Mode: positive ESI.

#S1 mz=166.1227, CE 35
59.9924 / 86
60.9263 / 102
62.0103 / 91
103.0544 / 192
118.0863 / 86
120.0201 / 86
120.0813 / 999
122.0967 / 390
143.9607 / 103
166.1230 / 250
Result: The ion is C10H16NO+. Estimated probability 1.00. RT 309 s.
Annotated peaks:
m/z 103.0544 C8H7+ (loss of C2H9NO)
m/z 120.0813 C8H10N+ (loss of C2H6O)
m/z 122.0967 C8H12N+ (loss of C2H4O)
m/z 166.1230 precursor

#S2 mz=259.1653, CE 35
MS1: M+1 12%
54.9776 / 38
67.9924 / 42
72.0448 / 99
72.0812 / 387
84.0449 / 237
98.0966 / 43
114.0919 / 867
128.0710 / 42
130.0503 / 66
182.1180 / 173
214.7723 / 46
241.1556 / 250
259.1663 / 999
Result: Likely formula C12H22N2O4 ([M+H]+, ion C12H23N2O4+). Estimated probability 0.86. RT 359 s.
Annotated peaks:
m/z 72.0448 C3H6NO+
m/z 72.0812 C4H10N+
m/z 84.0449 C4H6NO+
m/z 98.0966 C6H12N+
m/z 114.0919 C6H12NO+
m/z 128.0710 C6H10NO2+
m/z 130.0503 C5H8NO3+
m/z 182.1180 C10H16NO2+ (loss of C2H7NO2)
m/z 241.1556 C12H21N2O3+ (loss of H2O)
m/z 259.1663 precursor

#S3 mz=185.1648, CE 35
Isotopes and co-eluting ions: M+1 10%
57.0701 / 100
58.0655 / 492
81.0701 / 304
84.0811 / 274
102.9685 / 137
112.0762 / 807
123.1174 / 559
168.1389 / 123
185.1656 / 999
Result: The ion is C10H21N2O+. Estimated probability 1.00. RT 331 s.
Annotated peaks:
m/z 57.0701 C4H9+
m/z 58.0655 C3H8N+
m/z 81.0701 C6H9+
m/z 84.0811 C5H10N+
m/z 112.0762 C6H10NO+ (loss of C4H11N)
m/z 123.1174 C9H15+ (loss of CH6N2O)
m/z 168.1389 C10H18NO+ (loss of NH3)
m/z 185.1656 precursor

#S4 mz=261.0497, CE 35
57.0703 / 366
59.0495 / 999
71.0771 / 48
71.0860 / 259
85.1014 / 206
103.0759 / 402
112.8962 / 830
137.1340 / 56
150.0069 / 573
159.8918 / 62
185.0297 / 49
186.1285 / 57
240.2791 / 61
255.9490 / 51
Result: The ion is C8H10KN6O2+. Another ion of the same compound would help confirm this. Estimated probability 0.98. RT 194 s.
Annotated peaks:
m/z 57.0703 C4H9+
m/z 59.0495 C3H7O+
m/z 150.0069 C4H5KN3O+

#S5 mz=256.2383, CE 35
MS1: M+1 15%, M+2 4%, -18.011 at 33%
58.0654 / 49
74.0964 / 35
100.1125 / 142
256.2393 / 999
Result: The ion is C14H30N3O+. Another ion of the same compound would help confirm this. Estimated probability 0.93. RT 195 s.
Annotated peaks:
m/z 58.0654 C3H8N+
m/z 74.0964 C4H12N+
m/z 100.1125 C6H14N+
m/z 256.2393 precursor

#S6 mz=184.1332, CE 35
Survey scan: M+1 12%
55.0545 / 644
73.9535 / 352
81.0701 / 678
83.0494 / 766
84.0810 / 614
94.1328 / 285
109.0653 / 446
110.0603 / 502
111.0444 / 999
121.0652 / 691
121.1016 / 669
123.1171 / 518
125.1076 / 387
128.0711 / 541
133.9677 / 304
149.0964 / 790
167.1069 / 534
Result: The ion is C10H18NO2+. Estimated probability 0.97. RT 303 s.
Annotated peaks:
m/z 55.0545 C4H7+
m/z 81.0701 C6H9+
m/z 83.0494 C5H7O+
m/z 84.0810 C5H10N+
m/z 109.0653 C7H9O+ (loss of C3H9NO)
m/z 110.0603 C6H8NO+ (loss of C4H10O)
m/z 111.0444 C6H7O2+ (loss of C4H11N)
m/z 121.0652 C8H9O+ (loss of C2H9NO)
m/z 121.1016 C9H13+ (loss of CH5NO2)
m/z 123.1171 C9H15+ (loss of CH3NO2)
m/z 128.0711 C6H10NO2+ (loss of C4H8)
m/z 149.0964 C10H13O+ (loss of H2O + NH3)
m/z 167.1069 C10H15O2+ (loss of NH3)

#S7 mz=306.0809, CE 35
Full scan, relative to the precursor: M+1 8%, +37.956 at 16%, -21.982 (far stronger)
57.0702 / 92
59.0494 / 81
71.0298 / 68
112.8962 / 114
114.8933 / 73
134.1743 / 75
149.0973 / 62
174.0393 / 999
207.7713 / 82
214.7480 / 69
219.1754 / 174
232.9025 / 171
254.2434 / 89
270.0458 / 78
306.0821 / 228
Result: Likely formula C10H13N5O5 ([M+Na]+, ion C10H13N5NaO5+). Estimated probability 0.93. RT 294 s.
Ranked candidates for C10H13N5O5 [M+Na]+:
Guanosine, Nc1nc2c(ncn2C2OC(CO)C(O)C2O)c(=O)[nH]1 (0.23)
Crotonoside, Nc1nc(O)nc2c1ncn2C1OC(CO)C(O)C1O (0.04)
9-pentofuranosyl-9H-purin-6-amine 1-oxide, N=c1c2ncn(C3OC(CO)C(O)C3O)c2ncn1O (0.04)
something else (0.69)
Annotated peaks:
m/z 57.0702 C4H9+
m/z 59.0494 C3H7O+
m/z 174.0393 C5H5N5NaO+
m/z 306.0821 precursor

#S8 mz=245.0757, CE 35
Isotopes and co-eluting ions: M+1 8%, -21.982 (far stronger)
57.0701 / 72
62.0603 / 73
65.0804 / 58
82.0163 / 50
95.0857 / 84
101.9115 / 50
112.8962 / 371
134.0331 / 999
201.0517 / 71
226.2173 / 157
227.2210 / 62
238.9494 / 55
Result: The ion is C8H10N6NaO2+. Another ion of the same compound would help confirm this. Estimated probability 0.98. RT 194 s.
Annotated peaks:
m/z 57.0701 C4H9+
m/z 62.0603 C2H8NO+
m/z 134.0331 C4H5N3NaO+

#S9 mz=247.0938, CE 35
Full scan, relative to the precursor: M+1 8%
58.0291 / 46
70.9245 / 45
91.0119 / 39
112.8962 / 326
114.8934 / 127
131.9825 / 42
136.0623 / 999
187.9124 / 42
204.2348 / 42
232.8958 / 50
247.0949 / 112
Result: Unassigned. RT 264 s.

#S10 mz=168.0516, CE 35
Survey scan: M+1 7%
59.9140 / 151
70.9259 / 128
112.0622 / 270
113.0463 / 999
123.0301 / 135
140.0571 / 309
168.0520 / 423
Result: The ion is C5H6N5O2+. Estimated probability 1.00. RT 230 s.
Annotated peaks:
m/z 123.0301 C4H3N4O+ (loss of CH3NO)
m/z 168.0520 precursor

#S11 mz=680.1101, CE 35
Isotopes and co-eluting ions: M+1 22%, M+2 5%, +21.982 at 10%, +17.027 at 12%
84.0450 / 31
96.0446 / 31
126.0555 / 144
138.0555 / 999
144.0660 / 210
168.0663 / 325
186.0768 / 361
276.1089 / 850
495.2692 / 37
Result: Likely formula C20H31N3O19P2 ([M+H]+, ion C20H32N3O19P2+). Likely class: Pyrimidine nucleotides. Estimated probability 0.97. RT 362 s.
Ranked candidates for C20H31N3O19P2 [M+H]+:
UDP-N-acetylmuramic acid, CC(=O)NC1C(OP(=O)(O)OP(=O)(O)OCC2OC(n3ccc(=O)[nH]c3=O)C(O)C2O)OC(CO)C(O)C1OC(C)C(=O)O (0.46)
CC(=O)NC1C(OP(=O)(O)OP(=O)(O)OCC2OC(n3ccc(=O)[nH]c3=O)C(O)C2O)OC(CO)C(O)C1OC(=O)CCO (0.07)
something else (0.47)
Annotated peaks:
m/z 126.0555 C6H8NO2+
m/z 138.0555 C7H8NO2+
m/z 144.0660 C6H10NO3+
m/z 168.0663 C8H10NO3+
m/z 186.0768 C8H12NO4+

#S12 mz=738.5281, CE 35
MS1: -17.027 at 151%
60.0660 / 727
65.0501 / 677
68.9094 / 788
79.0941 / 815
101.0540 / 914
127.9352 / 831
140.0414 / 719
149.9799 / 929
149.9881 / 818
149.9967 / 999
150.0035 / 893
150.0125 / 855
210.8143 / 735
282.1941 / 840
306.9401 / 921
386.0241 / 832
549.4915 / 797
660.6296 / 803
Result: The ion is best explained as C38H77NO10P+. RT 336 s.
Annotated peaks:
m/z 149.9967 C3H5NO4P+
m/z 150.0035 C3H4NO6+
m/z 549.4915 C35H65O4+

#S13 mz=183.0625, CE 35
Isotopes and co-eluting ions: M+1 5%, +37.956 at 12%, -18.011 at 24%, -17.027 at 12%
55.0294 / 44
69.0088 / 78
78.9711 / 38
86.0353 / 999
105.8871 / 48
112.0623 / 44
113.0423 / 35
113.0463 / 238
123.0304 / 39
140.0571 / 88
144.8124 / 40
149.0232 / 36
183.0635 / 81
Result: Likely formula C5H6N6O2 ([M+H]+, ion C5H7N6O2+). Estimated probability 0.91. RT 225 s.
Annotated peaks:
m/z 55.0294 C2H3N2+
m/z 69.0088 C2HN2O+
m/z 183.0635 precursor

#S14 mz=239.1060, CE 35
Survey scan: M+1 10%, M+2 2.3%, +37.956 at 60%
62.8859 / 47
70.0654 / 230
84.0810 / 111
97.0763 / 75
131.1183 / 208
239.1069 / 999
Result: 4-(2-Hydroxyethyl)-1-piperazineethanesulfonic acid, O=S(=O)(O)CCN1CCN(CCO)CC1; C8H18N2O4S, [M+H]+. No standard was run. Likely class: Diazinanes. Estimated probability 0.93. RT 331 s.
Ranked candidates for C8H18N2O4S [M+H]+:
4-(2-Hydroxyethyl)-1-piperazineethanesulfonic acid, O=S(=O)(O)CCN1CCN(CCO)CC1 (0.93)
something else (0.07)
Annotated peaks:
m/z 70.0654 C4H8N+
m/z 84.0810 C5H10N+
m/z 97.0763 C5H9N2+
m/z 131.1183 C6H15N2O+ (piece *N1CCN(CCO)CC1)
m/z 239.1069 precursor

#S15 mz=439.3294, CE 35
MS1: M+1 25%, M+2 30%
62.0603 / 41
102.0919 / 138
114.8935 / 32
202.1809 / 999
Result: No confident match or formula. RT 211 s.

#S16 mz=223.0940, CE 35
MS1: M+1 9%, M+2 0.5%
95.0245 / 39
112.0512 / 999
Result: The ion is C8H11N6O2+. Likely class: Diazines. Estimated probability 1.00. RT 201 s.
Annotated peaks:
m/z 112.0512 C4H6N3O+

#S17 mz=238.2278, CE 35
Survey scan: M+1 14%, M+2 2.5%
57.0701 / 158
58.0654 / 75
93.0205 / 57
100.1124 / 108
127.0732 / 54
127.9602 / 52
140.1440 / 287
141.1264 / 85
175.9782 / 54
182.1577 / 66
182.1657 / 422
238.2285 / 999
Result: The ion is C14H28N3+. Estimated probability 0.98. RT 193 s.
Annotated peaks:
m/z 57.0701 C4H9+
m/z 58.0654 C3H8N+
m/z 100.1124 C6H14N+
m/z 140.1440 C9H18N+ (loss of C5H10N2)
m/z 182.1657 C10H20N3+ (loss of C4H8)
m/z 238.2285 precursor

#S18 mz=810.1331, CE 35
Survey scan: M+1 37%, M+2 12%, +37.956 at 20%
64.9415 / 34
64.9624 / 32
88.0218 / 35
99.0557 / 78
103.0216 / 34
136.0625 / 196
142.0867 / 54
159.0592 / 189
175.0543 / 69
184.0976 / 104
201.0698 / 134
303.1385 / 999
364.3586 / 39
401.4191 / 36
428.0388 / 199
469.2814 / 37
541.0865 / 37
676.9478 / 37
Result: C23H38N7O17P3S, [M+H]+: Acetyl-CoA or an isomer (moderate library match). CC(=O)SCCNC(=O)CCNC(=O)C(O)C(C)(C)COP(=O)(O)OP(=O)(O)OCC1OC(n2cnc3c(N)ncnc32)C(O)C1OP(=O)(O)O. (Lipids and lipid-like molecules / Fatty Acyls). RT 358 s.
Annotated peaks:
m/z 136.0625 C5H6N5+
m/z 159.0592 C6H11N2OS+

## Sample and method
Source: Vibrio cholerae
Mass spectrometer: Thermo Fusion Orbitrap
Strain: N16961 background
Material: bacterial cells
Method: hilic pos
Sample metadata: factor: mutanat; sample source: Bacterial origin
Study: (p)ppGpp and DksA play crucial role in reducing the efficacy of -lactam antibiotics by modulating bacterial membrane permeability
